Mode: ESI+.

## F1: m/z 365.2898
m/z 81.0706 (I=10)[C6H9+] m/z 85.1019 (I=16)[C6H13+] m/z 89.0603 (I=100)[C4H9O2+] m/z 95.0861 (I=11)[C7H11+] m/z 107.0860 (I=10)[C8H11+] m/z 109.1015 (I=9)[C8H13+] m/z 121.1014 (I=8)[C9H13+] m/z 133.0862 (I=38)[C6H13O3+] m/z 239.1488 (I=8)[C10H23O6+ (loss of C9H18)] m/z 329.1729 (I=17)
Which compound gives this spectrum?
Ion C19H41O6+, likely [M+H]+ of C19H40O6; structure open. Class: Organooxygen compounds. (p = 0.94). Retention 9.9 min.
Chance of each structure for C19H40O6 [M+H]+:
- 3,6,9,12,15-Pentaoxatetracosan-1-ol, CCCCCCCCCOCCOCCOCCOCCOCCO: 44%
- CCCCCC(C)CCOCCOCCOCCOCCOCCO: 6%
- CCCCCCC(C)COCCOCCOCCOCCOCCO: 4%
- CC(C)CCCCCCOCCOCCOCCOCCOCCO: 4%
- CCC(C)CCCCCOCCOCCOCCOCCOCCO: 3%
- not listed: 39%

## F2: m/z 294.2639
m/z 81.0705 (I=5)[C6H9+] m/z 85.1018 (I=18)[C6H13+] m/z 89.0603 (I=100) m/z 93.0704 (I=6)[C7H9+] m/z 107.0707 (I=6)[C4H11O3+ (loss of C11H25NO)] m/z 133.0861 (I=25) m/z 151.0967 (I=55)[C6H15O4+ (loss of C9H21N)] m/z 215.2005 (I=6)[C13H27O2+ (loss of C2H9NO2)] m/z 277.2144 (I=6) m/z 277.2376 (I=21)[C15H33O4+ (loss of NH3)]
Best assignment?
Ion C15H36NO4+, likely [M+NH4]+ of C15H32O4; structure open. (p = 0.96). Retention 9.9 min.
Chance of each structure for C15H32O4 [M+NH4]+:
- 2-[2-(2-nonoxyethoxy)ethoxy]ethanol, CCCCCCCCCOCCOCCOCCO: 45%
- 2-[2-[2-(7-methyloctoxy)ethoxy]ethoxy]ethanol, CC(C)CCCCCCOCCOCCOCCO: 4%
- not listed: 51%

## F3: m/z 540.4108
m/z 81.0705 (I=19)[C6H9+] m/z 95.0861 (I=5)[C7H11+] m/z 97.0653 (I=10)[C6H9O+] m/z 99.0810 (I=31)[C6H11O+] m/z 101.0966 (I=12)[C6H13O+] m/z 115.0757 (I=39)[C6H11O2+] m/z 117.0914 (I=15)[C6H13O2+] m/z 157.1224 (I=100)[C9H17O2+] m/z 175.1330 (I=7)[C9H19O3+] m/z 215.1633 (I=8)
What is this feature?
Ion C27H58NO9+, likely [M+NH4]+ of C27H54O9; structure open. (p = 0.95). Retention 9.9 min.
Chance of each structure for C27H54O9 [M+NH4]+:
- C=CCOCC(C)OCC(C)OCC(C)OCC(C)OCC(C)OCC(C)OCC(C)OCC(C)O (in silico): 20%
- not listed: 80%

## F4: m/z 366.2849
m/z 85.1018 (I=34)[C6H13+] m/z 87.0446 (I=73)[C4H7O2+] m/z 89.0603 (I=63)[C4H9O2+] m/z 103.0394 (I=100)[C4H7O3+] m/z 103.0758 (I=43)[C5H11O2+] m/z 147.1016 (I=49)[C7H15O3+] m/z 163.0965 (I=77)[C7H15O4+] m/z 191.0914 (I=17)[C8H15O5+ (loss of C10H25NO)] m/z 209.1021 (I=25)[C8H17O6+ (loss of C10H23N)] m/z 229.2161 (I=18)[C14H29O2+ (loss of C4H11NO4)]
Best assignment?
Ion C18H40NO6+, likely [M+NH4]+ of C18H36O6; structure open. (p = 0.96). Retention 10.2 min.
Chance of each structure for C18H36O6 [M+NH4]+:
- 2-[2-[2-(2-decoxyethoxy)ethoxy]ethoxy]acetic acid, CCCCCCCCCCOCCOCCOCCOCC(=O)O: 44%
- not listed: 56%

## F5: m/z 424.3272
m/z 85.1018 (I=98)[C6H13+] m/z 87.0447 (I=21)[C4H7O2+] m/z 89.0603 (I=100)[C4H9O2+] m/z 103.0395 (I=47)[C4H7O3+] m/z 103.0758 (I=12)[C5H11O2+] m/z 117.0914 (I=17)[C6H13O2+] m/z 133.0861 (I=30)[C6H13O3+] m/z 239.1491 (I=13)[C10H23O6+ (loss of C11H23NO)] m/z 243.2315 (I=12)[C15H31O2+ (loss of C6H15NO5)] m/z 383.2043 (I=53)
What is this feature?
Ion C21H46NO7+, likely [M+NH4]+ of C21H42O7; structure open. (p = 0.92). Retention 10.4 min.
Chance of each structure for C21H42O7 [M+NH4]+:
- CCCCCCCCCCCOCCOCCOCCOCCOCC(=O)O: 34%
- CCCCCCCCCCCOC(=O)COCCOCCOCCOCCO (in silico): 3%
- not listed: 63%

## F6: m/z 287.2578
m/z 83.0861 (I=6)[C6H11+] m/z 85.0655 (I=6)[C5H9O+] m/z 85.1018 (I=37)[C6H13+] m/z 87.0447 (I=29)[C4H7O2+] m/z 89.0603 (I=100) m/z 97.1017 (I=3) m/z 129.0909 (I=4) m/z 131.1068 (I=9)[C7H15O2+ (loss of C10H20O)] m/z 159.1172 (I=2) m/z 269.1906 (I=2)
What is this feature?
Ion C17H35O3+, likely [M+H]+ of C17H34O3; structure open. (p = 0.73). Retention 10.6 min.
Chance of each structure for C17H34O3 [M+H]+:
- 1-[2-(2-prop-2-enoxyethoxy)ethoxy]decane, C=CCOCCOCCOCCCCCCCCCC: 44%
- not listed: 56%

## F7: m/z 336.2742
m/z 85.1018 (I=100)[C6H13+] m/z 87.0811 (I=15)[C5H11O+] m/z 89.0603 (I=40) m/z 103.0758 (I=58)[C5H11O2+] m/z 117.0549 (I=93)[C5H9O3+] m/z 117.0913 (I=36)[C6H13O2+] m/z 151.0966 (I=28)[C6H15O4+ (loss of C11H23NO)] m/z 179.0916 (I=12)[C7H15O5+ (loss of C10H23N)] m/z 243.2319 (I=23)[C15H31O2+ (loss of C2H7NO3)] m/z 319.2835 (I=17)
Identity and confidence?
Ion C17H38NO5+, likely [M+NH4]+ of C17H34O5; structure open. (p = 0.86). Retention 10.7 min.

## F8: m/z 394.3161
m/z 85.1018 (I=69)[C6H13+] m/z 87.0447 (I=15)[C4H7O2+] m/z 89.0603 (I=100)[C4H9O2+] m/z 103.0758 (I=11)[C5H11O2+] m/z 117.0549 (I=21)[C5H9O3+] m/z 131.1068 (I=7)[C7H15O2+] m/z 133.0861 (I=29)[C6H13O3+] m/z 195.1229 (I=31)[C8H19O5+ (loss of C12H25NO)] m/z 243.2319 (I=9)[C15H31O2+ (loss of C5H13NO4)] m/z 377.3270 (I=16)
Best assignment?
Ion C20H44NO6+, likely [M+NH4]+ of C20H40O6; structure open. Class: Carboxylic acids and derivatives. (p = 0.98). Retention 10.9 min.

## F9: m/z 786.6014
m/z 86.0970 (I=14)[C5H12N+] m/z 91.0579 (I=27) m/z 125.0000 (I=7)[C2H6O4P+] m/z 149.0449 (I=18)[C5H9O5+] m/z 167.0555 (I=24) m/z 184.0734 (I=100)[C5H15NO4P+] m/z 239.0949 (I=13)[C15H13NO2+•] m/z 299.0618 (I=10) m/z 460.9513 (I=10) m/z 594.9367 (I=8)
Annotation?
Lipid: PC 36:2 (C44H84NO8P, [M+H]+). Sum composition; the individual chains are not resolved. Retention 11.2 min.

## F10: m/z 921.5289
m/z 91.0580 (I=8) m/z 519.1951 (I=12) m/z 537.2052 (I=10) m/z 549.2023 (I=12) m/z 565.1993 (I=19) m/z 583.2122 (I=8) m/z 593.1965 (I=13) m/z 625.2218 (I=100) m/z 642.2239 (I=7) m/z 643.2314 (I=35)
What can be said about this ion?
No confident match or formula. Retention 11.9 min.

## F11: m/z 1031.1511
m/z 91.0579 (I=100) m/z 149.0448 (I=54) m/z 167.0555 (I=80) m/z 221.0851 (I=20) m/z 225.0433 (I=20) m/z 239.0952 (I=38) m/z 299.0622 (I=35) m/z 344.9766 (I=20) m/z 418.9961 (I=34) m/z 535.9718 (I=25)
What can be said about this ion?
Unknown. Retention 12.1 min.

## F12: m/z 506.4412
m/z 81.0706 (I=3) m/z 85.1018 (I=14)[C6H13+] m/z 89.0603 (I=9) m/z 91.0581 (I=4) m/z 95.0860 (I=3) m/z 185.1537 (I=100)[C11H21O2+] m/z 199.1693 (I=47)[C12H23O2+] m/z 224.2009 (I=15)[C14H26NO+] m/z 242.2112 (I=8)[C14H28NO2+] m/z 419.9957 (I=8)
Identity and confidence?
Ion C28H60NO6+, likely [M+NH4]+ of C28H56O6; structure open. (p = 0.93). Retention 12.3 min.
Chance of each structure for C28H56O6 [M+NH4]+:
- CCCCCCCCCCCOCCOCCOCCOCCOC(=O)CCCCCCCC (in silico): 19%
- not listed: 81%

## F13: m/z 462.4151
m/z 81.0706 (I=3) m/z 85.1018 (I=12)[C6H13+] m/z 89.0603 (I=11) m/z 141.1274 (I=3) m/z 185.1538 (I=100)[C11H21O2+] m/z 199.1694 (I=54)[C12H23O2+] m/z 462.4127 (I=6)[C26H56NO5+ (precursor)]
Annotation?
Ion C26H56NO5+, likely [M+NH4]+ of C26H52O5; structure open. Class: Fatty Acyls. (p = 0.95). Retention 12.4 min.
Chance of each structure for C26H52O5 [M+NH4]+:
- CCCCCCCCCCCOCCOCCOCCOC(=O)CCCCCCCC (in silico): 20%
- not listed: 80%

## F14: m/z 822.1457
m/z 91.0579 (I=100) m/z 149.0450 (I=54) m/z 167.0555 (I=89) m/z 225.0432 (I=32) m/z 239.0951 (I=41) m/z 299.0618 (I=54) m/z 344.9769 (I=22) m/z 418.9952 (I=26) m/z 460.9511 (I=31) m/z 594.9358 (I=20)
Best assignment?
No confident match or formula. Retention 12.5 min.

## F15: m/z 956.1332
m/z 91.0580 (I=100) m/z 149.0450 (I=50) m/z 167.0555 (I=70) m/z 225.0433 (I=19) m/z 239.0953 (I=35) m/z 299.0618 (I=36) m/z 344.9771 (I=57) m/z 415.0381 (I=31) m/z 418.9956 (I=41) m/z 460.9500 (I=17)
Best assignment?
Unknown. Retention 12.9 min.

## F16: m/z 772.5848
m/z 81.0706 (I=6)[C6H9+] m/z 86.0970 (I=13)[C5H12N+] m/z 90.9772 (I=16) m/z 158.9641 (I=15) m/z 184.0734 (I=100)[C5H15NO4P+] m/z 195.0030 (I=55) m/z 226.9515 (I=38) m/z 228.9569 (I=12) m/z 578.5232 (I=5) m/z 617.5501 (I=16)[C40H73O4+ (loss of C3H10NO4P)]
What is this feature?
Formula only (level 4): ion C43H83NO8P+; adduct uncertain. Retention 13.1 min.

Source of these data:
Source given for the study: environmental samples
Mass spectrometer: Q Exactive
Study design: Coastal seawater dissolved organic matter extracted by solid phase (PPL) from Hawaii sites was profiled by non-targeted LC-MS/MS. Samples come from two surveys (SMART and MBHUI) with blanks and QC runs.
Preparation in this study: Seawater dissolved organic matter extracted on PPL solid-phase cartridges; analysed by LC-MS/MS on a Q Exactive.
Run details: extract: PPL solid phase extraction; setting: coastal survey (SMART); material: seawater dissolved organic matter (PPL extract)
Study: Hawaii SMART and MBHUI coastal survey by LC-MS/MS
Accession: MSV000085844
